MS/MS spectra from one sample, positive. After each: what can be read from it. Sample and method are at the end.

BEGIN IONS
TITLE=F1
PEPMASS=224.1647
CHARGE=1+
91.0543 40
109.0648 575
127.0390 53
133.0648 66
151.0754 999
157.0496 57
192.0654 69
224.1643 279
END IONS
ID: Composition C13H22NO2+; not identified further. It comes off at 1.5 min.
Assigned peaks: 91.0543: C7H7+; 109.0648: C7H9O+; 151.0754: C9H11O2+ (C4H11N lost); 224.1643: C13H22NO2+ precursor

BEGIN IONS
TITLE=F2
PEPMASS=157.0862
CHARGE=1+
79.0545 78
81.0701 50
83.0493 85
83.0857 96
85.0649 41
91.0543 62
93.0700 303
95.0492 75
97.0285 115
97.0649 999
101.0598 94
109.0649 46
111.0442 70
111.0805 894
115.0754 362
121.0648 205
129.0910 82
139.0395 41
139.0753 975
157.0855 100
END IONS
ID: Composition C8H13O3+; not identified further. It comes off at 1.5 min.
Assigned peaks: 79.0545: C6H7+ (C2H6O3 lost); 81.0701: C6H9+ (C2H4O3 lost); 83.0493: C5H7O+ (C3H6O2 lost); 83.0857: C6H11+ (C2H2O3 lost); 85.0649: C5H9O+ (C3H4O2 lost); 91.0543: C7H7+ (CH6O3 lost); 93.0700: C7H9+ (CH2O2 + H2O lost); 95.0492: C6H7O+ (C2H6O2 lost); 97.0285: C5H5O2+ (C3H8O lost); 97.0649: C6H9O+ (C2H4O2 lost); 101.0598: C5H9O2+ (C3H4O lost); 109.0649: C7H9O+ (CH4O2 lost); 111.0442: C6H7O2+ (C2H6O lost); 111.0805: C7H11O+ (CH2O2 lost); 115.0754: C6H11O2+ (C2H2O lost); 129.0910: C7H13O2+ (CO lost); 139.0753: C8H11O2+ (H2O lost); 157.0855: C8H13O3+ precursor

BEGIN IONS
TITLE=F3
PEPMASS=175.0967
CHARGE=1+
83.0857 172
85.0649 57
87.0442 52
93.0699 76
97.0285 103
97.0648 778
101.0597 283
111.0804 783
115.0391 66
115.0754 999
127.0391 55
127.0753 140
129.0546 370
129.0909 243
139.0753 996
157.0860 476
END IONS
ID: Composition C8H15O4+; not identified further. It comes off at 1.6 min.
Assigned peaks: 83.0857: C6H11+ (C2H4O4 lost); 85.0649: C5H9O+ (C3H6O3 lost); 87.0442: C4H7O2+ (C4H8O2 lost); 93.0699: C7H9+ (CH6O4 lost); 97.0285: C5H5O2+ (C3H10O2 lost); 97.0648: C6H9O+ (C2H6O3 lost); 101.0597: C5H9O2+ (C3H6O2 lost); 111.0804: C7H11O+ (CH2O2 + H2O lost); 115.0391: C5H7O3+ (C3H8O lost); 115.0754: C6H11O2+ (C2H4O2 lost); 127.0391: C6H7O3+ (C2H8O lost); 127.0753: C7H11O2+ (CH4O2 lost); 129.0546: C6H9O3+ (C2H6O lost); 129.0909: C7H13O2+ (CH2O2 lost); 139.0753: C8H11O2+ (2 H2O lost); 157.0860: C8H13O3+ (H2O lost)

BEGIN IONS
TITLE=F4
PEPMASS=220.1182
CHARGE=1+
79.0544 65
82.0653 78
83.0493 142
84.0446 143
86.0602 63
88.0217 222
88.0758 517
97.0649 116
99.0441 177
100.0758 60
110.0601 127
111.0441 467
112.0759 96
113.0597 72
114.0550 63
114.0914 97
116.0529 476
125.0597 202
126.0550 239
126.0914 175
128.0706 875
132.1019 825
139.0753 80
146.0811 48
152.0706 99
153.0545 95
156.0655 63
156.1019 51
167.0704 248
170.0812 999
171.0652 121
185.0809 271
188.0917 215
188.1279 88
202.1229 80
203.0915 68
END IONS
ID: Likely formula C9H17NO5 ([M+H]+, ion C9H18NO5+). Class: Organooxygen compounds. It comes off at 1.6 min.
Assigned peaks: 79.0544: C6H7+; 82.0653: C5H8N+; 83.0493: C5H7O+; 84.0446: C4H6NO+; 86.0602: C4H8NO+; 88.0758: C4H10NO+; 97.0649: C6H9O+; 99.0441: C5H7O2+; 100.0758: C5H10NO+; 110.0601: C6H8NO+; 111.0441: C6H7O2+; 112.0759: C6H10NO+; 113.0597: C6H9O2+; 114.0550: C5H8NO2+; 114.0914: C6H12NO+; 126.0550: C6H8NO2+ (C3H10O3 lost); 126.0914: C7H12NO+ (C2H6O4 lost); 128.0706: C6H10NO2+ (C3H8O3 lost); 132.1019: C6H14NO2+ (C3H4O3 lost); 139.0753: C8H11O2+ (CH7NO3 lost); 146.0811: C6H12NO3+ (C3H6O2 lost); 152.0706: C8H10NO2+ (CH8O3 lost); 153.0545: C8H9O3+ (CH9NO2 lost); 156.0655: C7H10NO3+ (C2H8O2 lost); 156.1019: C8H14NO2+ (CH2O2 + H2O lost); 167.0704: C9H11O3+ (2 H2O + NH3 lost); 170.0812: C8H12NO3+ (CH6O2 lost); 171.0652: C8H11O4+ (CH7NO lost); 185.0809: C9H13O4+ (H2O + NH3 lost); 188.0917: C8H14NO4+ (CH4O lost); 203.0915: C9H15O5+ (NH3 lost)

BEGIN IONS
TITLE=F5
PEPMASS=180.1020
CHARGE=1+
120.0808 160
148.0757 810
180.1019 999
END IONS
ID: Likely formula C10H13NO2 ([M+H]+, ion C10H14NO2+). It comes off at 1.6 min.
Structure candidates for C10H13NO2 [M+H]+, most likely first: 20% Methyl 2-(dimethylamino)benzoate, COC(=O)c1ccccc1N(C)C; 80% other
Assigned peaks: 120.0808: C8H10N+ (C2H4O2 lost); 148.0757: C9H10NO+ (CH4O lost); 180.1019: C10H14NO2+ precursor

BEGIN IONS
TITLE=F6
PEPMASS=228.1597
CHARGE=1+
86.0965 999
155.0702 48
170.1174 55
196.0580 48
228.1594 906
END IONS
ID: Likely formula C12H21NO3 ([M+H]+, ion C12H22NO3+). It comes off at 1.6 min.
Assigned peaks: 86.0965: C5H12N+; 155.0702: C8H11O3+ (C4H11N lost); 170.1174: C9H16NO2+ (C3H6O lost); 228.1594: C12H22NO3+ precursor

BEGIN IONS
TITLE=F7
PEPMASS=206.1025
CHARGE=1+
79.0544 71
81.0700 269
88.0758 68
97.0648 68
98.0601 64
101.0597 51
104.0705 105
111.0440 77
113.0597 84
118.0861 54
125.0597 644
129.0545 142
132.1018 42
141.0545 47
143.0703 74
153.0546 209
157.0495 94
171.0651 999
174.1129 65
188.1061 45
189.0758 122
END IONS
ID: Likely formula C8H12O5 ([M+NH4]+, ion C8H16NO5+). It comes off at 1.6 min.
Assigned peaks: 79.0544: C6H7+; 81.0700: C6H9+; 97.0648: C6H9O+; 101.0597: C5H9O2+; 111.0440: C6H7O2+ (C2H9NO3 lost); 113.0597: C6H9O2+ (C2H7NO3 lost); 129.0545: C6H9O3+ (C2H7NO2 lost); 141.0545: C7H9O3+ (CH7NO2 lost); 143.0703: C7H11O3+ (CH5NO2 lost); 153.0546: C8H9O3+ (2 H2O + NH3 lost); 157.0495: C7H9O4+ (CH7NO lost); 171.0651: C8H11O4+ (H2O + NH3 lost); 189.0758: C8H13O5+ (NH3 lost)

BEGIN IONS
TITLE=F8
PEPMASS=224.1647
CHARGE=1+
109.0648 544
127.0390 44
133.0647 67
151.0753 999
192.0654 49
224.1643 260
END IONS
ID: Composition C13H22NO2+; not identified further. It comes off at 1.6 min.
Assigned peaks: 109.0648: C7H9O+; 151.0753: C9H11O2+ (C4H11N lost); 224.1643: C13H22NO2+ precursor

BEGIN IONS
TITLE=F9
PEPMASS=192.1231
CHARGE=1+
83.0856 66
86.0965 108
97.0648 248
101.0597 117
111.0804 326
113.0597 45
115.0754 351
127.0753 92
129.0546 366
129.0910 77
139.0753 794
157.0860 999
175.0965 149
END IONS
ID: Composition C8H18NO4+; not identified further. It comes off at 1.6 min.
Assigned peaks: 83.0856: C6H11+; 97.0648: C6H9O+ (C2H9NO3 lost); 101.0597: C5H9O2+ (C3H9NO2 lost); 111.0804: C7H11O+ (CH7NO3 lost); 113.0597: C6H9O2+ (C2H9NO2 lost); 115.0754: C6H11O2+ (C2H7NO2 lost); 127.0753: C7H11O2+ (CH7NO2 lost); 129.0546: C6H9O3+ (C2H9NO lost); 129.0910: C7H13O2+ (CH5NO2 lost); 139.0753: C8H11O2+ (2 H2O + NH3 lost); 157.0860: C8H13O3+ (H2O + NH3 lost); 175.0965: C8H15O4+ (NH3 lost)

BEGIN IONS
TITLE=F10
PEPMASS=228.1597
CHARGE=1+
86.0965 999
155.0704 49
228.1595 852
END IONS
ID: Likely formula C12H21NO3 ([M+H]+, ion C12H22NO3+). It comes off at 1.7 min.
Assigned peaks: 86.0965: C5H12N+; 155.0704: C8H11O3+ (C4H11N lost); 228.1595: C12H22NO3+ precursor

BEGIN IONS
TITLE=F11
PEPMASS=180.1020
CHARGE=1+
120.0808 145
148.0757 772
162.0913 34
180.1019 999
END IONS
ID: Likely formula C10H13NO2 ([M+H]+, ion C10H14NO2+). It comes off at 1.7 min.
Structure candidates for C10H13NO2 [M+H]+, most likely first: 20% Methyl 2-(dimethylamino)benzoate, COC(=O)c1ccccc1N(C)C; 80% other
Assigned peaks: 120.0808: C8H10N+ (C2H4O2 lost); 148.0757: C9H10NO+ (CH4O lost); 162.0913: C10H12NO+ (H2O lost); 180.1019: C10H14NO2+ precursor

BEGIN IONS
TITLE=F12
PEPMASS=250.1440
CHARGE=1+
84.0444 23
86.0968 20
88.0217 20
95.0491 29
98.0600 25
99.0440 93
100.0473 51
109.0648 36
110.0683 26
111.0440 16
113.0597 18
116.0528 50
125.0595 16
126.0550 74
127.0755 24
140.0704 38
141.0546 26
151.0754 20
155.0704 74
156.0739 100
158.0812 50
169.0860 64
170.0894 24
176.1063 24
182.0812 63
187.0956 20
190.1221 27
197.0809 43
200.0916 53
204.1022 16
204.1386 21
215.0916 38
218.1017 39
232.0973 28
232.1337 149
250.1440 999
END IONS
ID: Composition C14H20NO3+; not identified further. It comes off at 1.7 min.
Assigned peaks: 84.0444: C4H6NO+; 86.0968: C5H12N+; 95.0491: C6H7O+; 98.0600: C5H8NO+; 99.0440: C5H7O2+; 109.0648: C7H9O+; 111.0440: C6H7O2+; 113.0597: C6H9O2+; 126.0550: C6H8NO2+; 127.0755: C7H11O2+; 140.0704: C7H10NO2+; 141.0546: C7H9O3+; 151.0754: C9H11O2+ (C5H9NO lost); 155.0704: C8H11O3+ (C6H9N lost); 158.0812: C7H12NO3+ (C7H8 lost); 169.0860: C9H13O3+ (C5H7N lost); 176.1063: C11H14NO+ (C3H6O2 lost); 182.0812: C9H12NO3+ (C5H8 lost); 190.1221: C12H16NO+ (C2H4O2 lost); 204.1022: C12H14NO2+ (C2H6O lost); 204.1386: C13H18NO+ (CH2O2 lost); 232.1337: C14H18NO2+ (H2O lost); 250.1440: C14H20NO3+ precursor

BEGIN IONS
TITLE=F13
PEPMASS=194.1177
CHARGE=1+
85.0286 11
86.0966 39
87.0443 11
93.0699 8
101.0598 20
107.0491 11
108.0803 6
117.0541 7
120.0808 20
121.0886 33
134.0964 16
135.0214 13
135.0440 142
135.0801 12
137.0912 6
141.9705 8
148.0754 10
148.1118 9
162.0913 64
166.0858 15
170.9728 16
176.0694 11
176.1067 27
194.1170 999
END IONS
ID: Composition C11H16NO2+; not identified further. It comes off at 1.7 min.
Assigned peaks: 85.0286: C4H5O2+; 86.0966: C5H12N+; 87.0443: C4H7O2+; 93.0699: C7H9+; 101.0598: C5H9O2+ (C6H7N lost); 107.0491: C7H7O+ (C4H9NO lost); 108.0803: C7H10N+ (C4H6O2 lost); 120.0808: C8H10N+ (C3H6O2 lost); 134.0964: C9H12N+ (C2H4O2 lost); 135.0440: C8H7O2+ (C3H9N lost); 148.0754: C9H10NO+ (C2H6O lost); 148.1118: C10H14N+ (CH2O2 lost); 162.0913: C10H12NO+ (CH4O lost); 166.0858: C9H12NO2+ (C2H4 lost); 176.1067: C11H14NO+ (H2O lost); 194.1170: C11H16NO2+ precursor

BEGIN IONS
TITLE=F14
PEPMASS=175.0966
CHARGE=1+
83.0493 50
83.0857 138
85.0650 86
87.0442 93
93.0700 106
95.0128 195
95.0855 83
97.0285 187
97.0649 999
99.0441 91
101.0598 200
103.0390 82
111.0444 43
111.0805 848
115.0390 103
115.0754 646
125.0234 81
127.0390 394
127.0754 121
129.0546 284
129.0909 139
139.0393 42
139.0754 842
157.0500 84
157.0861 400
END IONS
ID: Likely formula C8H14O4 ([M+H]+, ion C8H15O4+). It comes off at 1.8 min.
Assigned peaks: 83.0493: C5H7O+ (C3H8O3 lost); 83.0857: C6H11+ (C2H4O4 lost); 85.0650: C5H9O+ (C3H6O3 lost); 87.0442: C4H7O2+ (C4H8O2 lost); 93.0700: C7H9+ (CH6O4 lost); 95.0128: C5H3O2+ (C3H12O2 lost); 95.0855: C7H11+ (CH4O4 lost); 97.0285: C5H5O2+ (C3H10O2 lost); 97.0649: C6H9O+ (C2H6O3 lost); 99.0441: C5H7O2+ (C3H8O2 lost); 101.0598: C5H9O2+ (C3H6O2 lost); 103.0390: C4H7O3+ (C4H8O lost); 111.0444: C6H7O2+ (C2H8O2 lost); 111.0805: C7H11O+ (CH2O2 + H2O lost); 115.0390: C5H7O3+ (C3H8O lost); 115.0754: C6H11O2+ (C2H4O2 lost); 127.0390: C6H7O3+ (C2H8O lost); 127.0754: C7H11O2+ (CH4O2 lost); 129.0546: C6H9O3+ (C2H6O lost); 129.0909: C7H13O2+ (CH2O2 lost); 139.0754: C8H11O2+ (2 H2O lost); 157.0861: C8H13O3+ (H2O lost)

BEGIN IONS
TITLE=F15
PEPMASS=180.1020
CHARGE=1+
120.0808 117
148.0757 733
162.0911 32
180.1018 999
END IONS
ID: Likely formula C10H13NO2 ([M+H]+, ion C10H14NO2+). It comes off at 1.8 min.
Assigned peaks: 120.0808: C8H10N+ (C2H4O2 lost); 148.0757: C9H10NO+ (CH4O lost); 162.0911: C10H12NO+ (H2O lost); 180.1018: C10H14NO2+ precursor

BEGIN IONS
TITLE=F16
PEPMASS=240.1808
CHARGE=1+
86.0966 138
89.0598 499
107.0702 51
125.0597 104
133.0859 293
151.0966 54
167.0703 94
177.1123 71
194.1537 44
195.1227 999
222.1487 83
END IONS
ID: Likely formula C10H22O5 ([M+NH4]+, ion C10H26NO5+). Class: Organooxygen compounds. It comes off at 1.8 min.
Structure candidates for C10H22O5 [M+NH4]+, most likely first: 43% 3,6,9,12-Tetraoxatetradecan-1-ol, CCOCCOCCOCCOCCO; 57% other
Assigned peaks: 89.0598: C4H9O2+; 107.0702: C4H11O3+; 151.0966: C6H15O4+ (C4H11NO lost); 177.1123: C8H17O4+ (C2H9NO lost); 195.1227: C8H19O5+ (C2H7N lost)

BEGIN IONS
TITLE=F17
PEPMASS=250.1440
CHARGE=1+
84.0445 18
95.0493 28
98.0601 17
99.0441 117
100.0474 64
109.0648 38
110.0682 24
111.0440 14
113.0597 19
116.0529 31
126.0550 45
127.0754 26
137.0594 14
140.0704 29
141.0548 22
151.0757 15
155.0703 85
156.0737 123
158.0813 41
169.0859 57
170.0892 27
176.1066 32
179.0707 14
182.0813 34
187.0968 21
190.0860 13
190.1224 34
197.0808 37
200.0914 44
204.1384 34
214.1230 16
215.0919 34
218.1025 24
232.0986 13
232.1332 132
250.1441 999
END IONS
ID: Composition C14H20NO3+; not identified further. It comes off at 1.8 min.
Assigned peaks: 84.0445: C4H6NO+; 95.0493: C6H7O+; 98.0601: C5H8NO+; 99.0441: C5H7O2+; 109.0648: C7H9O+; 111.0440: C6H7O2+; 113.0597: C6H9O2+; 126.0550: C6H8NO2+; 127.0754: C7H11O2+; 137.0594: C8H9O2+; 140.0704: C7H10NO2+; 141.0548: C7H9O3+; 151.0757: C9H11O2+ (C5H9NO lost); 155.0703: C8H11O3+ (C6H9N lost); 158.0813: C7H12NO3+ (C7H8 lost); 169.0859: C9H13O3+ (C5H7N lost); 176.1066: C11H14NO+ (C3H6O2 lost); 179.0707: C10H11O3+ (C4H9N lost); 182.0813: C9H12NO3+ (C5H8 lost); 190.0860: C11H12NO2+ (C3H8O lost); 190.1224: C12H16NO+ (C2H4O2 lost); 204.1384: C13H18NO+ (CH2O2 lost); 214.1230: C14H16NO+ (2 H2O lost); 232.1332: C14H18NO2+ (H2O lost); 250.1441: C14H20NO3+ precursor

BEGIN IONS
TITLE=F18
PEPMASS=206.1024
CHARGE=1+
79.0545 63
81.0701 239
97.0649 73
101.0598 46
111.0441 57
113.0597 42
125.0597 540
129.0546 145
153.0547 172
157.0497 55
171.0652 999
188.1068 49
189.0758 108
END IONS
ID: Likely formula C8H12O5 ([M+NH4]+, ion C8H16NO5+). It comes off at 1.8 min.
Assigned peaks: 79.0545: C6H7+; 81.0701: C6H9+; 97.0649: C6H9O+; 101.0598: C5H9O2+; 111.0441: C6H7O2+ (C2H9NO3 lost); 113.0597: C6H9O2+ (C2H7NO3 lost); 129.0546: C6H9O3+ (C2H7NO2 lost); 153.0547: C8H9O3+ (2 H2O + NH3 lost); 157.0497: C7H9O4+ (CH7NO lost); 171.0652: C8H11O4+ (H2O + NH3 lost); 189.0758: C8H13O5+ (NH3 lost)

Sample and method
Source given for the study: environmental samples
Instrument: Q Exactive
Preparation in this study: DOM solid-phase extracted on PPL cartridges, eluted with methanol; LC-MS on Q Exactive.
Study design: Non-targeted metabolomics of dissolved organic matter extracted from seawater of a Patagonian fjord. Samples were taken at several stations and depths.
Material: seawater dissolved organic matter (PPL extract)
Setting: water depth 150 m
Extract: PPL solid-phase extraction, methanol
Data set: DOM - Patagonia Fjord
